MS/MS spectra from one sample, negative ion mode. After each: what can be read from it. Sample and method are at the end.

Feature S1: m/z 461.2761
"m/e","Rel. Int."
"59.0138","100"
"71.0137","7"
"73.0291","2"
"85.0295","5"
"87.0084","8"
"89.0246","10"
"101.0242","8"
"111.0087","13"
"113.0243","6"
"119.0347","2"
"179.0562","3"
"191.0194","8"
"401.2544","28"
Tentative composition C23H41O9-. Collision energy 27.5.
Annotated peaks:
401.2544 C21H37O7-
191.0194 C6H7O7-
113.0243 C5H5O3-
111.0087 C5H3O3-
101.0242 C4H5O3-
89.0246 C3H5O3-
87.0084 C3H3O3-
85.0295 C4H5O2-
71.0137 C3H3O2-
59.0138 C2H3O2-

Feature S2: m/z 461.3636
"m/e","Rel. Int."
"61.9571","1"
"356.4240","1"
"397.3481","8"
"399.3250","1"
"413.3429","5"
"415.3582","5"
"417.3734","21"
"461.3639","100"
The ion is C29H49O4-. Collision energy 27.5.
Annotated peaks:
461.3639 C29H49O4- (precursor)
417.3734 C28H49O2-
415.3582 C28H47O2-
413.3429 C28H45O2-
397.3481 C28H45O-

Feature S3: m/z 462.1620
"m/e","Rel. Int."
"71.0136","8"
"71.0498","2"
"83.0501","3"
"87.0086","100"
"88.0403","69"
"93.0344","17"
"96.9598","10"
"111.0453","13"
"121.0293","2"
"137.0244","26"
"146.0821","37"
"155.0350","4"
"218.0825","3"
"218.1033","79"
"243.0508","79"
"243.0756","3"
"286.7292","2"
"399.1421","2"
Level 4: C19H28NO12-. Collision energy 27.5.
Annotated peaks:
243.0508 C10H11O7-
218.1033 C9H16NO5-
146.0821 C6H12NO3-
137.0244 C7H5O3-
111.0453 C6H7O2-
93.0344 C6H5O-
88.0403 C3H6NO2-
87.0086 C3H3O3-
71.0136 C3H3O2-

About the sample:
Organism listed for the study: Selaginella moellendorffii
Mass spectrometer: Q Exactive
Study: Reference metabolome of Selaginella moellendorffii, several tissues, redundant spectra removed
